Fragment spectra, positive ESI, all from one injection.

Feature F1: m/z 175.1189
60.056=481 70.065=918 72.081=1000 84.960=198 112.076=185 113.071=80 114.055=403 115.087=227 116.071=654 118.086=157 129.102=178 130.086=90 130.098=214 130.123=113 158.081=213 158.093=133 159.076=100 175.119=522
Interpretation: Ion formula C6H15N4O2+; adduct and structure open. Class: Carboxylic acids and derivatives. (p = 1.00). Retention time: 18 s.
Peak assignments: 175.119 = precursor; 158.093 = C6H12N3O2+; 130.098 = C5H12N3O+; 118.086 = C5H12NO2+; 116.071 = C5H10NO2+; 115.087 = C5H11N2O+; 114.055 = C5H8NO2+; 113.071 = C5H9N2O+; 72.081 = C4H10N+; 70.065 = C4H8N+

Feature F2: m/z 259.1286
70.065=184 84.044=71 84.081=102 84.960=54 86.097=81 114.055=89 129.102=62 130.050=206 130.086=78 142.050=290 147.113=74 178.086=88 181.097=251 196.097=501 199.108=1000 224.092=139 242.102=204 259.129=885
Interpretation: Likely formula C11H18N2O5 ([M+H]+, ion C11H19N2O5+). Class: Carboxylic acids and derivatives. (p = 0.91). Retention time: 20 s.
Peak assignments: 259.129 = precursor; 242.102 = C11H16NO5+; 224.092 = C11H14NO4+; 199.108 = C9H15N2O3+; 196.097 = C10H14NO3+; 181.097 = C9H13N2O2+; 178.086 = C10H12NO2+; 147.113 = C6H15N2O2+; 142.050 = C6H8NO3+; 130.086 = C6H12NO2+; 130.050 = C5H8NO3+; 129.102 = C6H13N2O+; 114.055 = C5H8NO2+; 86.097 = C5H12N+; 84.081 = C5H10N+; 84.044 = C4H6NO+; 70.065 = C4H8N+

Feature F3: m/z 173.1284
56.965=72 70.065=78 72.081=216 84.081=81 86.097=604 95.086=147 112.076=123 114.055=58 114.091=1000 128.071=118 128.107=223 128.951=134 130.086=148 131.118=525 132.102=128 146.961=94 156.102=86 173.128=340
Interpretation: Ion formula C8H17N2O2+; adduct and structure open. Class: Carboxylic acids and derivatives. (p = 1.00). Retention time: 26 s.
Peak assignments: 173.128 = precursor; 156.102 = C8H14NO2+; 132.102 = C6H14NO2+; 131.118 = C6H15N2O+; 130.086 = C6H12NO2+; 128.107 = C7H14NO+; 128.071 = C6H10NO2+; 114.091 = C6H12NO+; 114.055 = C5H8NO2+; 112.076 = C6H10NO+; 95.086 = C7H11+; 86.097 = C5H12N+; 84.081 = C5H10N+; 72.081 = C4H10N+; 70.065 = C4H8N+

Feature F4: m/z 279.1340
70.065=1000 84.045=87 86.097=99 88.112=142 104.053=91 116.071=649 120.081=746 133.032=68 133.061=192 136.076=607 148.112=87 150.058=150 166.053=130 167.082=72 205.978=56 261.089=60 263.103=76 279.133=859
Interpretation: Likely formula C14H18N2O4 ([M+H]+, ion C14H19N2O4+). Class: Carboxylic acids and derivatives. (p = 0.94). Retention time: 26 s.
Structure candidates for C14H18N2O4 [M+H]+, most likely first: prolyltyrosine, O=C(O)C(Cc1ccc(O)cc1)NC(=O)C1CCCN1 0.15; none of these 0.85
Peak assignments: 279.133 = precursor; 263.103 = C13H15N2O4+; 167.082 = C8H11N2O2+; 166.053 = C11H6N2+•; 148.112 = C10H14N+; 136.076 = C8H10NO+; 133.061 = C4H9N2O3+; 120.081 = C8H10N+; 116.071 = C5H10NO2+; 88.112 = C5H14N+; 86.097 = C5H12N+; 84.045 = C4H6NO+; 70.065 = C4H8N+

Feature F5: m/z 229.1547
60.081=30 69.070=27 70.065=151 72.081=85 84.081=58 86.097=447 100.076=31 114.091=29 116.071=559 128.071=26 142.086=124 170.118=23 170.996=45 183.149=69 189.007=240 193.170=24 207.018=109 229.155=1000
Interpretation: Ion formula C11H21N2O3+; adduct and structure open. Class: Carboxylic acids and derivatives. (p = 1.00). Retention time: 28 s.
Peak assignments: 229.155 = precursor; 183.149 = C10H19N2O+; 170.118 = C9H16NO2+; 142.086 = C7H12NO2+; 128.071 = C6H10NO2+; 116.071 = C5H10NO2+; 114.091 = C6H12NO+; 100.076 = C5H10NO+; 86.097 = C5H12N+; 84.081 = C5H10N+; 72.081 = C4H10N+; 70.065 = C4H8N+; 69.070 = C5H9+; 60.081 = C3H10N+

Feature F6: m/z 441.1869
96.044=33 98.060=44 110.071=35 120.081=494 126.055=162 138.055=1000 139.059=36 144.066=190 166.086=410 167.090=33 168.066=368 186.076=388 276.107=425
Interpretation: Likely formula C20H28N2O9 ([M+H]+, ion C20H29N2O9+). (p = 1.00). Retention time: 32 s.
Peak assignments: 276.107 = C11H18NO7+; 186.076 = C8H12NO4+; 168.066 = C8H10NO3+; 166.086 = C9H12NO2+; 144.066 = C6H10NO3+; 138.055 = C7H8NO2+; 126.055 = C6H8NO2+; 120.081 = C8H10N+; 98.060 = C5H8NO+

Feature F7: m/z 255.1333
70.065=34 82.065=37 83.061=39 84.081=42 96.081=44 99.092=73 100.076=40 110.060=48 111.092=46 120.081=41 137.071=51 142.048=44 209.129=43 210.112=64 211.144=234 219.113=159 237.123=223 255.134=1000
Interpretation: Likely formula C12H18N2O4 ([M+H]+, ion C12H19N2O4+). (p = 0.84). Retention time: 32 s.
Structure candidates for C12H18N2O4 [M+H]+, most likely first: pyrraline, NC(CCCCn1c(C=O)ccc1CO)C(=O)O 0.08; O=C(O)C1C=CCNC1C1NCCCC1C(=O)O 0.06; Aldosine, O=C(O)C1CCC(C2CCCC(C(=O)O)N2)=CN1 0.03; none of these 0.83
Peak assignments: 255.134 = precursor; 237.123 = C12H17N2O3+; 219.113 = C12H15N2O2+; 211.144 = C11H19N2O2+; 210.112 = C11H16NO3+; 209.129 = C11H17N2O2+; 137.071 = C7H9N2O+; 120.081 = C8H10N+; 111.092 = C6H11N2+; 110.060 = C6H8NO+; 100.076 = C5H10NO+; 99.092 = C5H11N2+; 96.081 = C6H10N+; 84.081 = C5H10N+; 83.061 = C4H7N2+; 82.065 = C5H8N+; 70.065 = C4H8N+

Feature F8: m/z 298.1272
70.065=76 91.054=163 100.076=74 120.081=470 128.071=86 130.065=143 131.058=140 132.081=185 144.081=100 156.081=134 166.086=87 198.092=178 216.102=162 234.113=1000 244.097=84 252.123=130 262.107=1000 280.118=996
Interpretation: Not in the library, but it fragments like a known compound (O=CC(NC(Cc1ccccc1)C(=O)O)C(O)C(O)C(O)CO) offset by -30.0106 = -CH2O. Likely C14H19NO6, observed as [M+H]+. Treat the relationship as a lead only. Retention time: 33 s.
Peak assignments: 280.118 = C14H18NO5+; 262.107 = C14H16NO4+; 252.123 = C13H18NO4+; 244.097 = C14H14NO3+; 234.113 = C13H16NO3+; 216.102 = C13H14NO2+; 198.092 = C13H12NO+; 166.086 = C9H12NO2+; 156.081 = C11H10N+; 144.081 = C10H10N+; 132.081 = C9H10N+; 130.065 = C9H8N+; 120.081 = C8H10N+; 91.054 = C7H7+

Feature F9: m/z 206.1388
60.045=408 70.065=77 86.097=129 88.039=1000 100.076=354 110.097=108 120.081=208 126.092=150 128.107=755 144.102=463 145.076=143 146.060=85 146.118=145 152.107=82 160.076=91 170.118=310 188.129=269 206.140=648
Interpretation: Ion formula C9H20NO4+; adduct and structure open. (p = 0.98). Retention time: 34 s.
Peak assignments: 206.140 = precursor; 188.129 = C9H18NO3+; 170.118 = C9H16NO2+; 152.107 = C9H14NO+; 146.118 = C7H16NO2+; 144.102 = C7H14NO2+; 128.107 = C7H14NO+; 126.092 = C7H12NO+; 120.081 = C8H10N+; 110.097 = C7H12N+; 100.076 = C5H10NO+; 88.039 = C3H6NO2+; 86.097 = C5H12N+; 70.065 = C4H8N+; 60.045 = C2H6NO+

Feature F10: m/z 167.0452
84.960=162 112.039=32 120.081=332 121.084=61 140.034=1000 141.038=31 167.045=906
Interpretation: Likely formula C7H6N2O3 ([M+H]+, ion C7H7N2O3+). Class: Pyridines and derivatives. (p = 0.96). Retention time: 36 s.
Structure candidates for C7H6N2O3 [M+H]+, most likely first: 6-carbamoylpyridine-2-carboxylic acid, NC(=O)c1cccc(C(=O)O)n1 0.12; 2-carbamoylpyridine-4-carboxylic acid, NC(=O)c1cc(C(=O)O)ccn1 0.08; none of these 0.80
Peak assignments: 167.045 = precursor; 140.034 = C6H6NO3+

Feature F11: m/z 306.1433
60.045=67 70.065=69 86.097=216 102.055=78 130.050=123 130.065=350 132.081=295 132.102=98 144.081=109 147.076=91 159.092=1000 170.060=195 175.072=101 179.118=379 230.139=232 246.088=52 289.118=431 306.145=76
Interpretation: Likely formula C15H19N3O4 ([M+H]+, ion C15H20N3O4+). (p = 0.74). Retention time: 37 s.
Peak assignments: 306.145 = precursor; 289.118 = C15H17N2O4+; 246.088 = C12H12N3O3+; 179.118 = C10H15N2O+; 175.072 = C6H11N2O4+; 170.060 = C11H8NO+; 159.092 = C10H11N2+; 147.076 = C5H11N2O3+; 144.081 = C10H10N+; 132.102 = C6H14NO2+; 132.081 = C9H10N+; 130.065 = C9H8N+; 130.050 = C5H8NO3+; 102.055 = C4H8NO2+; 86.097 = C5H12N+; 70.065 = C4H8N+; 60.045 = C2H6NO+

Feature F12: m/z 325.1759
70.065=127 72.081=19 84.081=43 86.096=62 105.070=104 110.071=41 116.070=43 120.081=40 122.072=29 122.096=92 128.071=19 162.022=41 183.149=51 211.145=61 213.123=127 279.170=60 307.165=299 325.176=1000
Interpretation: Ion formula probably C16H25N2O5+. (p = 0.60). Retention time: 38 s.
Structure candidates for C16H24N2O5 [M+H]+, most likely first: CC12C(=O)N(C(CCCCN)C(=O)O)C(=O)C1(C)C1CCC2O1 0.11; CNCCCC(C(=O)O)N1C(=O)C2(C)C3CCC(O3)C2(C)C1=O (in silico) 0.05; none of these 0.84
Peak assignments: 325.176 = precursor; 307.165 = C16H23N2O4+; 279.170 = C15H23N2O3+; 213.123 = C10H17N2O3+; 211.145 = C11H19N2O2+; 183.149 = C10H19N2O+; 128.071 = C6H10NO2+; 122.096 = C8H12N+; 120.081 = C8H10N+; 116.070 = C5H10NO2+; 105.070 = C8H9+; 86.096 = C5H12N+; 84.081 = C5H10N+; 72.081 = C4H10N+; 70.065 = C4H8N+

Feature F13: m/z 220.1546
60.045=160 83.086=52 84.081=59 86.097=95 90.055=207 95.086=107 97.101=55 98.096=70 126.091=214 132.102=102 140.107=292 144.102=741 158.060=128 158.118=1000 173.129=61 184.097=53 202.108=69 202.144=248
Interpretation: Ion formula C10H22NO4+; adduct and structure open. (p = 0.97). Retention time: 38 s.
Peak assignments: 202.144 = C10H20NO3+; 158.118 = C8H16NO2+; 144.102 = C7H14NO2+; 140.107 = C8H14NO+; 132.102 = C6H14NO2+; 126.091 = C7H12NO+; 98.096 = C6H12N+; 97.101 = C7H13+; 95.086 = C7H11+; 90.055 = C3H8NO2+; 86.097 = C5H12N+; 84.081 = C5H10N+; 83.086 = C6H11+; 60.045 = C2H6NO+

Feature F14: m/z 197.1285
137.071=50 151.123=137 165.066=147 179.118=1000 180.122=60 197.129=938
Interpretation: Likely formula C10H16N2O2 ([M+H]+, ion C10H17N2O2+). (p = 0.95). Retention time: 40 s.
Structure candidates for C10H16N2O2 [M+H]+, most likely first: 7-(1H-imidazol-5-yl)heptanoic acid, O=C(O)CCCCCCc1cnc[nH]1 0.32; 7-(1H-imidazol-2-yl)heptanoic acid, O=C(O)CCCCCCc1ncc[nH]1 0.04; none of these 0.64
Peak assignments: 197.129 = precursor; 179.118 = C10H15N2O+; 151.123 = C9H15N2+; 137.071 = C7H9N2O+

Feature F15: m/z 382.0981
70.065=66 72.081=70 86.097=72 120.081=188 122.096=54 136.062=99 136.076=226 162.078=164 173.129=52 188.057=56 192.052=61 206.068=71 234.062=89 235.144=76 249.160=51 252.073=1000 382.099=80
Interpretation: Likely formula C14H15N5O8 ([M+H]+, ion C14H16N5O8+). (p = 0.96). Retention time: 42 s.
Structure candidates for C14H15N5O8 [M+H]+, most likely first: O=C(O)CC(Nc1ncnc2c1ncn2C1OC(CO)C(=O)C1O)C(=O)O (in silico) 0.20; O=C(O)CC(Nc1ncnc2c1ncn2C1CC(O)C(C(=O)O)O1)C(=O)O (in silico) 0.04; none of these 0.76
Peak assignments: 382.099 = precursor; 206.068 = C8H8N5O2+; 192.052 = C7H6N5O2+; 188.057 = C8H6N5O+; 162.078 = C7H8N5+; 136.076 = C8H10NO+; 136.062 = C5H6N5+; 122.096 = C8H12N+; 120.081 = C8H10N+; 72.081 = C4H10N+; 70.065 = C4H8N+

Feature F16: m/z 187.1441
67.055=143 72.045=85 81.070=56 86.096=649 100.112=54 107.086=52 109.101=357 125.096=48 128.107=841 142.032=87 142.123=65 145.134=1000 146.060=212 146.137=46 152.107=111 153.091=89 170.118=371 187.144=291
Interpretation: Ion formula C9H19N2O2+; adduct and structure open. Class: Carboxylic acids and derivatives. (p = 1.00). Retention time: 43 s.
Peak assignments: 187.144 = precursor; 170.118 = C9H16NO2+; 152.107 = C9H14NO+; 145.134 = C7H17N2O+; 142.123 = C8H16NO+; 128.107 = C7H14NO+; 125.096 = C8H13O+; 109.101 = C8H13+; 107.086 = C8H11+; 100.112 = C6H14N+; 86.096 = C5H12N+; 81.070 = C6H9+; 72.045 = C3H6NO+; 67.055 = C5H7+

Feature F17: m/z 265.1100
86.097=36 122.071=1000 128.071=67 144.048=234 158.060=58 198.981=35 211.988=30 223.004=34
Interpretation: Ion formula C12H17N4OS+; adduct and structure open. Class: Diazines. (p = 1.00). Retention time: 44 s.
Peak assignments: 158.060 = C10H8NO+; 144.048 = C6H10NOS+; 122.071 = C6H8N3+

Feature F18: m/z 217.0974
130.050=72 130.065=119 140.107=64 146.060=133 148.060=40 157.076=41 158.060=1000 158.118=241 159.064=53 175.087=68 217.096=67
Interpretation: Ion formula C12H13N2O2+; adduct and structure open. (p = 1.00). Retention time: 47 s.
Structure candidates, most likely first: Bacilsubteramide A, CC(=O)NCCC1(O)C(=O)Nc2ccccc21 as [M+H-H2O]+ 0.17; CC(=O)NCC=C1C(=O)Nc2ccccc21 as [M+H]+ (in silico) 0.03; none of these 0.80
Peak assignments: 217.096 = precursor; 175.087 = C10H11N2O+; 158.060 = C10H8NO+; 157.076 = C10H9N2+; 146.060 = C9H8NO+; 130.065 = C9H8N+

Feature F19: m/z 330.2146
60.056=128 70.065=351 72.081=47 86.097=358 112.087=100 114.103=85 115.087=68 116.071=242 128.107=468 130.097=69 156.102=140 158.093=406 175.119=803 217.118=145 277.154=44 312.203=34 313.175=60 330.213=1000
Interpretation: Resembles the [M+H]+ spectrum of isoleucylarginine (CCC(C)C(N)C(=O)NC(CCCN=C(N)N)C(=O)O, m/z 288.2030); the precursor differs by +C2H2O. Ion C14H28N5O4+, neutral C14H27N5O4. Treat the relationship as a lead only. Retention time: 57 s.
Peak assignments: 330.213 = precursor; 312.203 = C14H26N5O3+; 175.119 = C6H15N4O2+; 158.093 = C6H12N3O2+; 130.097 = C5H12N3O+; 128.107 = C7H14NO+; 116.071 = C5H10NO2+; 115.087 = C5H11N2O+; 114.103 = C5H12N3+; 112.087 = C5H10N3+; 86.097 = C5H12N+; 72.081 = C4H10N+; 70.065 = C4H8N+

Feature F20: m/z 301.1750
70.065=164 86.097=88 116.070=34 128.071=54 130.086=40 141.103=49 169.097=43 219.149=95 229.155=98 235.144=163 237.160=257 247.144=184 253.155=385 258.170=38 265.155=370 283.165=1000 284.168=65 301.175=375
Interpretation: Ion formula C14H25N2O5+; adduct and structure open. (p = 0.99). Retention time: 64 s.
Peak assignments: 301.175 = precursor; 283.165 = C14H23N2O4+; 265.155 = C14H21N2O3+; 253.155 = C13H21N2O3+; 247.144 = C14H19N2O2+; 237.160 = C13H21N2O2+; 235.144 = C13H19N2O2+; 229.155 = C11H21N2O3+; 219.149 = C13H19N2O+; 169.097 = C8H13N2O2+; 141.103 = C7H13N2O+; 130.086 = C6H12NO2+; 128.071 = C6H10NO2+; 86.097 = C5H12N+; 70.065 = C4H8N+

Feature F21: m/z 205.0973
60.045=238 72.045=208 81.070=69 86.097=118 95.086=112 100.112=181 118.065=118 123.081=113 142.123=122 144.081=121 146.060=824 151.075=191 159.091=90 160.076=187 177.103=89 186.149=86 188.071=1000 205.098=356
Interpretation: Likely formula C11H12N2O2 ([M+H]+, ion C11H13N2O2+). (p = 1.00). Retention time: 65 s.
Structure candidates for C11H12N2O2 [M+H]+, most likely first: Tryptophan, NC(Cc1c[nH]c2ccccc12)C(=O)O 0.23; 2-(1H-indol-3-ylmethylamino)acetic acid, O=C(O)CNCc1c[nH]c2ccccc12 0.07; none of these 0.70
Peak assignments: 205.098 = precursor; 188.071 = C11H10NO2+; 177.103 = C10H13N2O+; 160.076 = C10H10NO+; 151.075 = C9H11O2+; 146.060 = C9H8NO+; 144.081 = C10H10N+; 123.081 = C8H11O+; 118.065 = C8H8N+; 95.086 = C7H11+; 81.070 = C6H9+; 72.045 = C3H6NO+; 60.045 = C2H6NO+

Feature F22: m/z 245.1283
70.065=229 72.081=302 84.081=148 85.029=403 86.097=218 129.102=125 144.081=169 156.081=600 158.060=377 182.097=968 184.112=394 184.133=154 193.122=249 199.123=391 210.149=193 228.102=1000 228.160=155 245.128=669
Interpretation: Ion formula C14H17N2O2+; adduct and structure open. (p = 1.00). Retention time: 66 s.
Peak assignments: 245.128 = precursor; 228.102 = C14H14NO2+; 199.123 = C13H15N2+; 184.112 = C13H14N+; 182.097 = C13H12N+; 158.060 = C10H8NO+; 156.081 = C11H10N+; 144.081 = C10H10N+; 129.102 = C6H13N2O+; 86.097 = C5H12N+; 85.029 = C4H5O2+; 84.081 = C5H10N+; 72.081 = C4H10N+; 70.065 = C4H8N+

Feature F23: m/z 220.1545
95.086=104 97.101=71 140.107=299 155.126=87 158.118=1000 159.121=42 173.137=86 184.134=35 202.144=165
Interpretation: Ion formula C10H22NO4+; adduct and structure open. (p = 1.00). Retention time: 67 s.
Peak assignments: 202.144 = C10H20NO3+; 158.118 = C8H16NO2+; 140.107 = C8H14NO+; 97.101 = C7H13+; 95.086 = C7H11+

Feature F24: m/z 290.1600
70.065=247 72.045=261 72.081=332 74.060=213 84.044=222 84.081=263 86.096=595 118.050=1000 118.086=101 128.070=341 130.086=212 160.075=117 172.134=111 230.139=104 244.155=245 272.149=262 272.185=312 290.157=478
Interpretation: Ion formula probably C13H24NO6+. (p = 0.67). Retention time: 71 s.
Peak assignments: 290.157 = precursor; 272.149 = C13H22NO5+; 244.155 = C12H22NO4+; 230.139 = C11H20NO4+; 172.134 = C9H18NO2+; 160.075 = C10H10NO+; 130.086 = C6H12NO2+; 128.070 = C6H10NO2+; 118.086 = C5H12NO2+; 118.050 = C4H8NO3+; 86.096 = C5H12N+; 84.081 = C5H10N+; 84.044 = C4H6NO+; 74.060 = C3H8NO+; 72.081 = C4H10N+; 72.045 = C3H6NO+; 70.065 = C4H8N+

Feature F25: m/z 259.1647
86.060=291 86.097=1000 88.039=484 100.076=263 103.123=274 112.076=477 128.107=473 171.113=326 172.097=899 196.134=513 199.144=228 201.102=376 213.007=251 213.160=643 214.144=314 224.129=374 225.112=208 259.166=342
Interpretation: Ion formula C12H23N2O4+; adduct and structure open. (p = 0.99). Retention time: 73 s.
Peak assignments: 259.166 = precursor; 224.129 = C12H18NO3+; 214.144 = C11H20NO3+; 213.160 = C11H21N2O2+; 199.144 = C10H19N2O2+; 196.134 = C11H18NO2+; 172.097 = C8H14NO3+; 171.113 = C8H15N2O2+; 128.107 = C7H14NO+; 112.076 = C6H10NO+; 103.123 = C5H15N2+; 100.076 = C5H10NO+; 88.039 = C3H6NO2+; 86.097 = C5H12N+; 86.060 = C4H8NO+

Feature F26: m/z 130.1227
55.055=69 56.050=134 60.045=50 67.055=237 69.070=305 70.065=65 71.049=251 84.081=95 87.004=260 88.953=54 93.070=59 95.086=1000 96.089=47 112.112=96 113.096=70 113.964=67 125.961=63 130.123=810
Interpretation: Ion formula C7H16NO+; adduct and structure open. (p = 0.99). Retention time: 76 s.
Peak assignments: 130.123 = precursor; 113.096 = C7H13O+; 112.112 = C7H14N+; 95.086 = C7H11+; 84.081 = C5H10N+; 71.049 = C4H7O+; 70.065 = C4H8N+; 69.070 = C5H9+; 67.055 = C5H7+; 60.045 = C2H6NO+; 56.050 = C3H6N+; 55.055 = C4H7+

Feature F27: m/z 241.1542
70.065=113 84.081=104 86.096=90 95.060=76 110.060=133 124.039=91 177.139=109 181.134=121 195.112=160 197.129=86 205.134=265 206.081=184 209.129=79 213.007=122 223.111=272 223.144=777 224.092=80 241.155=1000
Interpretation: Ion formula C12H21N2O3+; adduct and structure open. (p = 0.99). Retention time: 77 s.
Peak assignments: 241.155 = precursor; 223.144 = C12H19N2O2+; 209.129 = C11H17N2O2+; 205.134 = C12H17N2O+; 197.129 = C10H17N2O2+; 195.112 = C10H15N2O2+; 181.134 = C10H17N2O+; 177.139 = C11H17N2+; 124.039 = C6H6NO2+; 110.060 = C6H8NO+; 95.060 = C5H7N2+; 86.096 = C5H12N+; 84.081 = C5H10N+; 70.065 = C4H8N+

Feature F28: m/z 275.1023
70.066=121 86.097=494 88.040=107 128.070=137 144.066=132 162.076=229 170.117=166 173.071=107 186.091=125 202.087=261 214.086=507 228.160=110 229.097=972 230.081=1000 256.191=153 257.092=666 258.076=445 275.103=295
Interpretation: Ion formula C14H15N2O4+; adduct and structure open. (p = 1.00). Retention time: 80 s.
Peak assignments: 275.103 = precursor; 258.076 = C14H12NO4+; 257.092 = C14H13N2O3+; 230.081 = C13H12NO3+; 229.097 = C13H13N2O2+; 214.086 = C13H12NO2+; 202.087 = C12H12NO2+; 186.091 = C12H12NO+; 173.071 = C10H9N2O+; 144.066 = C6H10NO3+; 128.070 = C6H10NO2+; 88.040 = C3H6NO2+; 70.066 = C4H8N+

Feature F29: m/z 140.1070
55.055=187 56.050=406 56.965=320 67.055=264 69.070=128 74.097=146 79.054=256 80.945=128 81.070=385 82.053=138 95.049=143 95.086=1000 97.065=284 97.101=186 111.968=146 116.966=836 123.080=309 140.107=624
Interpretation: Ion formula C8H14NO+; adduct and structure open. (p = 0.93). Retention time: 82 s.
Peak assignments: 140.107 = precursor; 123.080 = C8H11O+; 97.101 = C7H13+; 97.065 = C6H9O+; 95.086 = C7H11+; 95.049 = C6H7O+; 81.070 = C6H9+; 79.054 = C6H7+; 74.097 = C4H12N+; 69.070 = C5H9+; 67.055 = C5H7+; 56.050 = C3H6N+; 55.055 = C4H7+

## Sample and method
Source given for the study: environmental samples
MS platform: Q Exactive
Study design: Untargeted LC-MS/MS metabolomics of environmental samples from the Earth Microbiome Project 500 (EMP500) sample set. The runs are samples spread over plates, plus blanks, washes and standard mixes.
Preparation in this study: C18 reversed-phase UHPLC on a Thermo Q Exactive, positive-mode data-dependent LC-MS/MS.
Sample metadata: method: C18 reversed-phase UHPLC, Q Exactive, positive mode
Title: EMP 500 Metabolomics
Tags: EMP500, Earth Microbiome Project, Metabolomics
